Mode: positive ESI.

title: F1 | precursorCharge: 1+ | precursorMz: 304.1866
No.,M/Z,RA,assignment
1,86.0968,999,C5H12N+
2,120.0655,53,C4H10NO3+
3,155.1177,62,C8H15N2O+
4,157.1336,366,C8H17N2O+
5,183.1131,47,C9H15N2O2+
6,185.1285,227,C9H17N2O2+
7,201.1234,911,C9H17N2O3+
8,215.1389,42,C10H19N2O3+ loss of C3H7NO2
9,229.1184,337,C10H17N2O4+ loss of C3H9NO
10,286.1750,121,
ID: Likely formula C13H25N3O5 ([M+H]+, ion C13H26N3O5+). Class: Polypeptides. Confidence 0.94. Elutes at 3.6 min. Energy setting: 30.

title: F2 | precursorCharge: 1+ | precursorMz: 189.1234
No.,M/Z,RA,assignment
1,69.0700,35,
2,75.0554,219,C2H7N2O+
3,86.0968,948,C5H12N+
4,132.1019,661,C6H14NO2+ loss of C2H3NO
5,143.1179,999,C7H15N2O+ loss of CH2O2
6,171.1125,23,
7,189.1233,89,precursor
ID: Composition C8H17N2O3+; not identified further. Class: Carboxylic acids and derivatives. Confidence 1.00. Elutes at 3.6 min. Energy setting: 30.

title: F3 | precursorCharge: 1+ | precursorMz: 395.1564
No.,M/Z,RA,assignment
1,70.0653,160,C4H8N+
2,84.0812,221,C5H10N+
3,86.0968,216,C5H12N+
4,120.0809,812,C8H10N+
5,133.0609,787,C4H9N2O3+
6,235.1078,999,C12H15N2O3+
7,263.1035,363,C13H15N2O4+
8,311.1605,760,C15H23N2O5+ loss of C2N2O2
9,359.1825,205,
10,377.1909,195,
ID: Likely formula C17H22N4O7 ([M+H]+, ion C17H23N4O7+). Class: Polypeptides. Confidence 0.94. Elutes at 3.8 min. Energy setting: 30.
Candidates for C17H22N4O7 [M+H]+, with the chance of each: Asp-Phe-Asn, NC(=O)CC(NC(=O)C(Cc1ccccc1)NC(=O)C(N)CC(=O)O)C(=O)O (0.53); not listed (0.47)

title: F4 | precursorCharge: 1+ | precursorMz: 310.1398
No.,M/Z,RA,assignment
1,70.0651,77,C4H8N+
2,72.0808,108,C4H10N+
3,84.0812,203,C5H10N+
4,86.0968,187,C5H12N+
5,177.1026,285,C10H13N2O+
6,197.1290,94,C10H17N2O2+
7,205.0972,69,C11H13N2O2+
8,222.1235,66,C11H16N3O2+ loss of C3H4O3
9,292.1297,300,C14H18N3O4+ loss of H2O
10,310.1388,999,precursor
ID: Composition C14H20N3O5+; not identified further. Confidence 0.99. Elutes at 3.8 min. Energy setting: 30.

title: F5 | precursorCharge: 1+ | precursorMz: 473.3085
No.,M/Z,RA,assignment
1,72.0808,140,C4H10N+
2,84.0813,112,C5H10N+
3,86.0968,136,C5H12N+
4,129.1021,103,C6H13N2O+
5,147.1129,109,C6H15N2O2+
6,186.1239,118,C8H16N3O2+
7,200.1396,187,C9H18N3O2+
8,228.1349,89,C10H18N3O3+
9,327.2028,90,C15H27N4O4+
10,473.3091,999,precursor
ID: Likely formula C21H40N6O6 ([M+H]+, ion C21H41N6O6+). Class: Polypeptides. Confidence 0.96. Elutes at 3.8 min. Energy setting: 30.
Candidates for C21H40N6O6 [M+H]+, with the chance of each: CC(C)CC(NC(=O)C(N)CC(N)=O)C(=O)NC(C(=O)NC(CCCCN)C(=O)O)C(C)C (in silico) (0.17); CCC(C)C(NC(=O)C(N)CC(N)=O)C(=O)NC(C(=O)NC(CCCCN)C(=O)O)C(C)C (in silico) (0.05); not listed (0.78)

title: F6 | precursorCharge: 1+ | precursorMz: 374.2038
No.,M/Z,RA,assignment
1,70.0651,480,C4H8N+
2,84.0812,675,C5H10N+
3,86.0968,999,C5H12N+
4,87.0555,344,C3H7N2O+
5,116.0705,343,C5H10NO2+
6,132.0769,462,C4H10N3O2+
7,147.1129,380,C6H15N2O2+
8,182.0529,322,
9,226.0827,343,C9H12N3O4+
10,243.1090,888,C9H15N4O4+
ID: Likely formula C15H27N5O6 ([M+H]+, ion C15H28N5O6+). Class: Polypeptides. Confidence 0.97. Elutes at 3.7 min. Energy setting: 30.

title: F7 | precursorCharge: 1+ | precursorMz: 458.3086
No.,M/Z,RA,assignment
1,70.0651,108,C4H8N+
2,72.0808,91,C4H10N+
3,84.0811,60,C5H10N+
4,86.0968,217,C5H12N+
5,116.0704,43,C5H10NO2+
6,143.1185,76,C7H15N2O+
7,157.1339,44,C8H17N2O+
8,158.0924,45,C6H12N3O2+
9,175.1193,120,C6H15N4O2+
10,458.3091,999,precursor
ID: Likely formula C20H39N7O5 ([M+H]+, ion C20H40N7O5+). Class: Polypeptides. Confidence 0.97. Elutes at 3.6 min. Energy setting: 30.

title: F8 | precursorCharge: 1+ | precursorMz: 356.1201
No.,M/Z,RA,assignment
1,178.0724,396,C7H8N5O+
2,224.0779,999,C8H10N5O3+
ID: Likely formula C13H17N5O7 ([M+H]+, ion C13H18N5O7+). Class: Purine nucleosides. Confidence 0.95. Elutes at 3.8 min. Energy setting: 30.
Candidates for C13H17N5O7 [M+H]+, with the chance of each: CC(Nc1nc(O)c2ncn(C3OC(CO)C(O)C3O)c2n1)C(=O)O (0.22); CC(C(=O)O)C12N=CN(C3OC(CO)C(O)C3O)C1=NC(=N)NC2=O (0.04); not listed (0.74)

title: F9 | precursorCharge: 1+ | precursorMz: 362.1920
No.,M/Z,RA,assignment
1,86.0968,999,C5H12N+
2,102.0553,90,C4H8NO2+
3,120.0655,105,C4H10NO3+
4,201.1235,399,C9H17N2O3+
5,215.1392,363,C10H19N2O3+
6,229.1185,231,C10H17N2O4+
7,231.0976,185,C9H15N2O5+
8,243.1340,605,C11H19N2O4+
9,344.1824,131,C15H26N3O6+ loss of H2O
10,362.1965,76,precursor
ID: Likely formula C15H27N3O7 ([M+H]+, ion C15H28N3O7+). Class: Polypeptides. Confidence 0.96. Elutes at 3.6 min. Energy setting: 30.
Candidates for C15H27N3O7 [M+H]+, with the chance of each: Ile-Glu-Thr, CCC(C)C(N)C(=O)NC(CCC(=O)O)C(=O)NC(C(=O)O)C(C)O (0.22); Leu-Glu-Thr, CC(C)CC(N)C(=O)NC(CCC(=O)O)C(=O)NC(C(=O)O)C(C)O (0.05); not listed (0.73)

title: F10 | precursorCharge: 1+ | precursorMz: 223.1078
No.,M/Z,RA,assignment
1,120.0808,999,C8H10N+
2,223.1073,83,precursor
ID: Composition C11H15N2O3+; not identified further. Confidence 0.96. Elutes at 3.7 min. Energy setting: 30.

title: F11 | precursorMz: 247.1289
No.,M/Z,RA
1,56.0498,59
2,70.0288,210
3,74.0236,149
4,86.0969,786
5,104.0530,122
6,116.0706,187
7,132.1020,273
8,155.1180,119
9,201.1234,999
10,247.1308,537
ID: Not annotated. Elutes at 3.8 min. Energy setting: 30.

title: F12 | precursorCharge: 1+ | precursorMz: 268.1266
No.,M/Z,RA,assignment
1,70.0652,162,C4H8N+
2,84.0813,133,C5H10N+
3,86.0970,78,C5H12N+
4,120.0812,73,C8H10N+
5,140.0709,66,C7H10NO2+
6,155.0427,396,C4H8N2NaO3+
7,216.8900,59,
8,224.1283,77,
9,245.2303,104,
10,268.1263,999,precursor
ID: Likely formula C10H19N3O4 ([M+Na]+, ion C10H19N3NaO4+). Class: Carboxylic acids and derivatives. Another ion of the same compound would help confirm this. Confidence 0.93. Elutes at 3.7 min. Energy setting: 30.

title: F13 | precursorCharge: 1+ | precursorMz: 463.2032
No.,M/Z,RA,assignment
1,70.0652,58,C4H8N+
2,86.0969,999,C5H12N+
3,185.0564,76,C7H9N2O4+
4,201.1235,77,C9H17N2O3+
5,229.1179,62,C10H17N2O4+
6,231.0615,192,C8H11N2O6+
7,233.1494,123,C10H21N2O4+
8,316.1502,135,C13H22N3O6+
9,344.1458,155,C14H22N3O7+
10,463.2009,67,precursor
ID: Likely formula C18H30N4O10 ([M+H]+, ion C18H31N4O10+). Confidence 0.99. Elutes at 3.6 min. Energy setting: 30.

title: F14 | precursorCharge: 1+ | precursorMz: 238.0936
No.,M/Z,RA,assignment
1,72.0808,36,
2,84.0812,38,
3,86.0968,36,
4,129.1024,26,
5,130.0865,25,
6,147.1129,37,
7,192.0662,60,
8,192.0879,999,C8H10N5O+ loss of CH2O2
9,201.1237,26,
10,238.0933,548,precursor
ID: Likely formula C9H11N5O3 ([M+H]+, ion C9H12N5O3+). Class: Imidazopyrimidines. Confidence 0.96. Elutes at 3.8 min. Energy setting: 30.
Candidates for C9H11N5O3 [M+H]+, with the chance of each: 2-[(6-oxo-1,7-dihydropurin-2-yl)amino]butanoic acid, CCC(Nc1nc2nc[nH]c2c(=O)[nH]1)C(=O)O (0.24); CC(C)(Nc1nc2nc[nH]c2c(=O)[nH]1)C(=O)O (0.03); not listed (0.73)

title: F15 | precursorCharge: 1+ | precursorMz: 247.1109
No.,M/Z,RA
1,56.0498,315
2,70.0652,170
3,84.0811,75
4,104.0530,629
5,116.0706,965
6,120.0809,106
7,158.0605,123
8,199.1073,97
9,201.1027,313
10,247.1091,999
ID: Unassigned. Elutes at 3.8 min. Energy setting: 30.

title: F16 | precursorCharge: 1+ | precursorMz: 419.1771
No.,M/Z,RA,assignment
1,86.0969,999,C5H12N+
2,185.0561,68,C7H9N2O4+
3,189.1233,165,C8H17N2O3+
4,231.0610,141,C8H11N2O6+
5,247.1291,67,C10H19N2O5+
6,258.1450,88,C11H20N3O4+
7,286.1397,87,C12H20N3O5+
8,316.1508,58,C13H22N3O6+
9,344.1454,68,C14H22N3O7+ loss of C2H5NO2
10,419.1739,68,precursor
ID: Likely formula C16H26N4O9 ([M+H]+, ion C16H27N4O9+). Class: Polypeptides. Confidence 0.99. Elutes at 3.7 min. Energy setting: 30.

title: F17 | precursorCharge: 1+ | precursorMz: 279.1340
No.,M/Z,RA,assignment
1,70.0652,169,C4H8N+ pyrrolinium (proline/pyrrolidine immonium)
2,86.0969,106,C5H12N+
3,114.0550,40,C5H8NO2+ from *N1CCCC1C(=O)O
4,116.0706,999,C5H10NO2+ from *N1CCCC1C(=O)O
5,119.0492,45,C8H7O+
6,136.0758,979,C8H10NO+ tyrosine immonium
7,187.1079,68,
8,215.1389,41,
9,262.1074,75,C14H16NO4+ loss of NH3
10,279.1342,612,precursor
ID: Level 2: tyrosyl-proline | C14H18N2O4 | [M+H]+ | NC(Cc1ccc(O)cc1)C(=O)N1CCCC1C(=O)O Isomers are not excluded. (Organic acids and derivatives / Carboxylic acids and derivatives). Elutes at 3.7 min. Energy setting: 30.

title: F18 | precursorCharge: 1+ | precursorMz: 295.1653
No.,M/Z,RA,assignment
1,58.0654,34,C3H8N+
2,60.0810,130,C3H10N+
3,72.0809,32,C4H10N+
4,84.0812,23,C5H10N+
5,114.1027,28,
6,162.0912,31,C10H12NO+
7,190.0864,31,C11H12NO2+
8,208.0971,27,C11H14NO3+ loss of C4H9NO
9,236.1282,60,C13H18NO3+ loss of C2H5NO
10,295.1658,999,precursor
ID: Likely formula C15H23N2O4 ([M]+, ion C15H23N2O4+). Confidence 0.92. Elutes at 3.8 min. Energy setting: 30.
Candidates for C15H23N2O4 [M]+, with the chance of each: CC(C(=O)NC(Cc1ccc(O)cc1)C(=O)O)[N+](C)(C)C (in silico) (0.22); not listed (0.78)

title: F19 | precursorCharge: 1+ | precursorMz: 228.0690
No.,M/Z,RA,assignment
1,61.0108,66,C2H5S+
2,85.0288,26,
3,87.0267,121,C4H7S+
4,133.0318,999,C5H9O2S+ loss of C5H5NO
5,228.0688,344,precursor
ID: Tentative composition C10H14NO3S+. Confidence 0.70. Elutes at 3.7 min. Energy setting: 30.
Candidates for C10H14NO3S [M]+, with the chance of each: CSCCC(C(=O)O)[n+]1cccc(O)c1 (in silico) (0.17); not listed (0.83)

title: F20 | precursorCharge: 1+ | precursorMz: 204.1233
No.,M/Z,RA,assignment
1,69.0701,198,C5H9+
2,84.0813,138,C5H10N+
3,100.0395,450,C4H6NO2+
4,101.0233,91,C4H5O3+
5,118.0501,134,C4H8NO3+ loss of C5H10O
6,130.0501,119,C5H8NO3+ loss of C4H10O
7,134.0603,156,C8H8NO+ loss of CH10O3
8,168.1026,106,C9H14NO2+ loss of 2 H2O
9,180.9561,87,
10,186.1125,999,C9H16NO3+ loss of H2O
ID: Composition C9H18NO4+; not identified further. Confidence 1.00. Elutes at 3.8 min. Energy setting: 30.

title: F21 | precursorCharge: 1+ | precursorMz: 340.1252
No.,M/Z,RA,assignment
1,70.0652,57,C4H8N+
2,72.0809,34,
3,84.0811,67,C5H10N+
4,86.0970,30,
5,110.0715,33,
6,117.0550,46,C5H9O3+
7,129.1017,26,
8,178.0724,410,C7H8N5O+
9,208.0837,32,
10,224.0779,999,C8H10N5O3+
ID: Likely formula C13H17N5O6 ([M+H]+, ion C13H18N5O6+). Class: Purine nucleosides. Confidence 0.99. Elutes at 3.7 min. Energy setting: 30.
Candidates for C13H17N5O6 [M+H]+, with the chance of each: CC(Nc1nc2c(ncn2C2CC(O)C(CO)O2)c(=O)[nH]1)C(=O)O (0.22); not listed (0.78)

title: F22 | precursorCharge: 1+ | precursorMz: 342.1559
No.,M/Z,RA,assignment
1,70.0652,40,
2,84.0813,41,
3,110.0712,999,C5H8N3+ histidine immonium
4,138.0665,58,C6H8N3O+ from *C(=O)C(N)Cc1c[nH]cn1
5,156.0770,92,C6H10N3O2+
6,237.1054,43,
7,283.1101,58,
8,296.1507,57,C16H18N5O+ loss of CH2O2
9,324.1458,185,C17H18N5O2+ loss of H2O
10,342.1569,876,precursor
ID: Putatively His Trp from METLIN (C17H19N5O3, [M+H]+): NC(Cc1c[nH]cn1)C(=O)NC(Cc1c[nH]c2ccccc12)C(=O)O. Class: Carboxylic acids and derivatives. Elutes at 3.6 min. Energy setting: 30.

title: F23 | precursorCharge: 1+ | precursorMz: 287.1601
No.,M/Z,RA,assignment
1,70.0651,301,C4H8N+
2,72.0808,172,C4H10N+
3,84.0812,643,C5H10N+
4,86.0969,319,C5H12N+
5,126.0912,200,C7H12NO+
6,129.1023,287,C6H13N2O+
7,199.1444,445,C10H19N2O2+ loss of C3H4O3
8,241.1553,486,C12H21N2O3+ loss of CH2O2
9,269.1496,246,C13H21N2O4+ loss of H2O
10,287.1603,999,precursor
ID: Likely formula C13H22N2O5 ([M+H]+, ion C13H23N2O5+). Class: Carboxylic acids and derivatives. Confidence 0.92. Elutes at 3.8 min. Energy setting: 30.
Candidates for C13H22N2O5 [M+H]+, with the chance of each: CC(=O)NC(CCCCN1CCCC1C(=O)O)C(=O)O (in silico) (0.19); not listed (0.81)

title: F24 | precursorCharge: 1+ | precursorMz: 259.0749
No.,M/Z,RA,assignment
1,70.0653,41,C4H8N+
2,72.0808,43,C4H10N+
3,84.0812,105,C5H10N+
4,86.0966,99,C5H12N+
5,114.0375,55,C5H8NS+
6,129.1026,70,C6H13N2O+
7,142.0323,999,C6H8NOS+
8,170.0274,198,C7H8NO2S+ loss of C3H7NO2
9,241.0642,605,C10H13N2O3S+ loss of H2O
10,259.0753,365,precursor
ID: Likely formula C10H14N2O4S ([M+H]+, ion C10H15N2O4S+). Class: Carboxylic acids and derivatives. Confidence 0.93. Elutes at 3.7 min. Energy setting: 30.

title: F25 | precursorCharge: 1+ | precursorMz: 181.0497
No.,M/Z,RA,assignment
1,65.0387,46,C5H5+
2,85.0289,33,C4H5O2+ loss of C5H4O2
3,93.0336,23,C6H5O+ loss of C3H4O3
4,97.0649,24,C6H9O+ loss of C3O3
5,110.0362,31,C6H6O2+•
6,125.0597,23,C7H9O2+ loss of C2O2
7,138.0314,21,C7H6O3+•
8,153.0548,113,C8H9O3+ loss of CO
9,171.0653,110,
10,181.0496,999,precursor
ID: Composition C9H9O4+; not identified further. Class: Benzene and substituted derivatives. Confidence 1.00. Elutes at 3.7 min. Energy setting: 30.

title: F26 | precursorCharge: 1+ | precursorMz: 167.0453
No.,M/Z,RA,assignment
1,84.9602,478,
2,109.0650,29,
3,121.1014,34,
4,122.0236,79,C6H4NO2+ loss of CH3NO
5,125.9863,28,
6,140.0344,556,C6H6NO3+ loss of HCN
7,149.0344,25,C7H5N2O2+ loss of H2O
8,167.0455,999,precursor
ID: Likely formula C7H6N2O3 ([M+H]+, ion C7H7N2O3+). Class: Pyridines and derivatives. Confidence 0.98. Elutes at 3.7 min. Energy setting: 30.
Candidates for C7H6N2O3 [M+H]+, with the chance of each: 6-carbamoylpyridine-2-carboxylic acid, NC(=O)c1cccc(C(=O)O)n1 (0.12); 2-carbamoylpyridine-4-carboxylic acid, NC(=O)c1cc(C(=O)O)ccn1 (0.08); not listed (0.80)

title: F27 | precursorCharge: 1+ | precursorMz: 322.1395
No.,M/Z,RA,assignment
1,70.0651,213,C4H8N+
2,84.0812,291,C5H10N+
3,86.0968,275,C5H12N+
4,232.1080,182,C12H14N3O2+ loss of C3H6O3
5,234.1596,221,C13H20N3O+ loss of C2O4
6,244.1076,319,C13H14N3O2+ loss of C2H6O3
7,262.1188,999,C13H16N3O3+ loss of C2H4O2
8,304.1287,346,C15H18N3O4+ loss of H2O
9,304.1657,256,
10,322.1385,582,precursor
ID: Likely formula C15H19N3O5 ([M+H]+, ion C15H20N3O5+). Confidence 0.88. Elutes at 3.6 min. Energy setting: 30.

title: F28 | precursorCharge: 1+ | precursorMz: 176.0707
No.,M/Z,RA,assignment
1,130.0652,76,C9H8N+ loss of CH2O2
2,158.0601,760,C10H8NO+ loss of H2O
3,176.0706,999,precursor
ID: Likely formula C10H9NO2 ([M+H]+, ion C10H10NO2+). Class: Quinolines and derivatives. Confidence 1.00. Elutes at 3.6 min. Energy setting: 30.
Candidates for C10H9NO2 [M+H]+, with the chance of each: 7-hydroxy-4-methyl-1H-quinolin-2-one, Cc1cc(=O)[nH]c2cc(O)ccc12 (0.18); 3-methyl-quinolin-2,8-diol, Cc1cc2cccc(O)c2nc1O (0.06); 2-(hydroxymethyl)quinolin-8-ol, OCc1ccc2cccc(O)c2n1 (0.03); 6-hydroxy-4-methyl-1H-quinolin-2-one, Cc1cc(=O)[nH]c2ccc(O)cc12 (0.03); not listed (0.70)

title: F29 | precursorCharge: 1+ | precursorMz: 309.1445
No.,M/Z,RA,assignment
1,60.0447,69,C2H6NO+
2,72.0808,76,C4H10N+
3,84.0813,560,C5H10N+
4,85.0653,67,C5H9O+
5,86.0968,91,C5H12N+
6,126.0914,172,C7H12NO+
7,130.0864,280,C6H12NO2+
8,138.0551,195,C7H8NO2+
9,172.0965,129,C8H14NO3+
10,309.1445,999,precursor
ID: Composition C15H21N2O5+; not identified further. Confidence 0.93. Elutes at 3.7 min. Energy setting: 30.

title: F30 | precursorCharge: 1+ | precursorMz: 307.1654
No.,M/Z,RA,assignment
1,58.0654,17,C3H8N+
2,70.0652,13,C4H8N+
3,72.0808,9,C4H10N+
4,84.0813,20,C5H10N+
5,128.1068,9,C7H14NO+
6,202.0979,39,
7,204.1136,11,
8,261.1599,185,C15H21N2O2+ loss of CH2O2
9,265.1299,11,
10,307.1665,999,precursor
ID: Composition C16H23N2O4+; not identified further. Confidence 0.95. Elutes at 3.8 min. Energy setting: 30.

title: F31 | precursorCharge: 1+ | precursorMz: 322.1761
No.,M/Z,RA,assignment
1,70.0651,36,C4H8N+
2,84.0812,86,C5H10N+
3,86.0970,66,C5H12N+
4,234.1603,57,C13H20N3O+ loss of C3H4O3
5,235.1442,30,C13H19N2O2+ loss of C3H5NO2
6,262.1185,54,C13H16N3O3+ loss of C3H8O
7,262.1546,34,C14H20N3O2+ loss of C2H4O2
8,280.1664,39,C14H22N3O3+ loss of C2H2O
9,304.1642,75,
10,322.1763,999,precursor
ID: Composition C16H24N3O4+; not identified further. Confidence 0.99. Elutes at 3.6 min. Energy setting: 30.

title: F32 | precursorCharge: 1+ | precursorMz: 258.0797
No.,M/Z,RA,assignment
1,61.0109,81,C2H5S+
2,70.0652,31,
3,84.0813,33,
4,85.0289,27,
5,86.0968,44,C5H12N+
6,87.0267,124,C4H7S+
7,105.0370,25,
8,126.0550,23,
9,133.0318,999,C5H9O2S+
10,258.0795,381,precursor
ID: The ion is best explained as C11H16NO4S+. Elutes at 3.8 min. Energy setting: 30.

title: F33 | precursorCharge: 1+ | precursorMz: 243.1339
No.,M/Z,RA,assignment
1,69.0699,48,C5H9+
2,70.0651,40,C4H8N+
3,84.0449,506,C4H6NO+
4,86.0969,678,C5H12N+
5,129.0658,214,C5H9N2O2+
6,132.1020,377,C6H14NO2+
7,169.1336,29,C9H17N2O+ loss of C2H2O3
8,197.1286,999,C10H17N2O2+ loss of CH2O2
9,225.1250,39,
10,243.1343,305,precursor
ID: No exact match. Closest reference: Pyroglutamylvaline, CC(C)C(NC(=O)C1CCC(=O)N1)C(=O)O ([M+H]+ 229.1183), shifted by +14.0157 (+CH2). Formula C11H18N2O4, [M+H]+. Probably one more CH2 (methylated form or homolog); the site is not known. The formula is firmer than the structure. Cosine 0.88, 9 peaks. Elutes at 3.6 min. Energy setting: 30.

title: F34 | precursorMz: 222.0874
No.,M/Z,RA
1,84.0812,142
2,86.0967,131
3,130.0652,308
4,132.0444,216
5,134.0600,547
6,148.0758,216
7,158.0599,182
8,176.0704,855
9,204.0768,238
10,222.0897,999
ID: Not annotated. Elutes at 3.8 min. Energy setting: 30.

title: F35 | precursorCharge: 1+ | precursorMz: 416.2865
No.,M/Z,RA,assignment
1,70.0651,81,C4H8N+
2,72.0808,104,C4H10N+
3,84.0813,139,C5H10N+
4,86.0969,385,C5H12N+
5,129.1023,235,C6H13N2O+
6,130.0863,101,C6H12NO2+
7,147.1131,188,C6H15N2O2+
8,175.1227,53,C11H15N2+
9,260.1975,88,C12H26N3O3+
10,416.2868,999,precursor
ID: Likely formula C19H37N5O5 ([M+H]+, ion C19H38N5O5+). Class: Polypeptides. Confidence 0.97. Elutes at 3.6 min. Energy setting: 30.

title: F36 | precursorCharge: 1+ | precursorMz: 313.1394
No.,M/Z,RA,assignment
1,70.0652,83,C4H8N+
2,84.0812,192,C5H10N+
3,86.0968,47,C5H12N+
4,116.0702,43,C5H10NO2+
5,130.0861,83,C6H12NO2+
6,136.0756,46,C8H10NO+
7,142.0498,78,C6H8NO3+
8,208.1101,71,C12H16O3+•
9,271.1287,52,C12H19N2O5+ loss of C2H2O
10,313.1396,999,precursor
ID: Composition C14H21N2O6+; not identified further. Another ion of the same compound would help confirm this. Confidence 0.90. Elutes at 3.6 min. Energy setting: 30.

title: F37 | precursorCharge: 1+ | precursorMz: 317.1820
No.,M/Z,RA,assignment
1,70.0654,99,C4H8N+
2,86.0969,869,C5H12N+
3,141.1022,122,C7H13N2O+
4,155.1181,222,C8H15N2O+
5,183.1131,244,C9H15N2O2+
6,186.0878,111,C7H12N3O3+
7,200.1396,999,C9H18N3O2+
8,228.1346,595,C10H18N3O3+ loss of C3H7NO2
9,283.1292,101,
10,300.1562,121,C13H22N3O5+ loss of NH3
ID: Likely formula C13H24N4O5 ([M+H]+, ion C13H25N4O5+). Confidence 0.97. Elutes at 3.7 min. Energy setting: 30.

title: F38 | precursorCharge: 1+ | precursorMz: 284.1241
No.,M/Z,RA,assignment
1,84.0812,42,C5H10N+
2,134.0966,51,C9H12N+
3,203.0815,370,C11H11N2O2+ loss of CH7NO3
4,221.0923,37,
5,231.0767,68,C12H11N2O3+ loss of 2 H2O + NH3
6,238.1190,82,C11H16N3O3+ loss of CH2O2
7,241.1183,145,C11H17N2O4+ loss of HNCO
8,249.0870,999,C12H13N2O4+ loss of H2O + NH3
9,267.0976,490,C12H15N2O5+ loss of NH3
10,284.1248,352,precursor
ID: Likely formula C12H17N3O5 ([M+H]+, ion C12H18N3O5+). Class: Carboxylic acids and derivatives. Confidence 0.72. Elutes at 3.6 min. Energy setting: 30.

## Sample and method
Instrument: Thermo Q Exactive Orbitrap
Preparation in this study: Intestinal contents lysed in acetonitrile/methanol/ammonium bicarbonate, proteins precipitated with methanol, dried and reconstituted; RPLC positive mode on Hypersil Gold C18, Q Exactive HF Orbitrap, 30 min gradient.
This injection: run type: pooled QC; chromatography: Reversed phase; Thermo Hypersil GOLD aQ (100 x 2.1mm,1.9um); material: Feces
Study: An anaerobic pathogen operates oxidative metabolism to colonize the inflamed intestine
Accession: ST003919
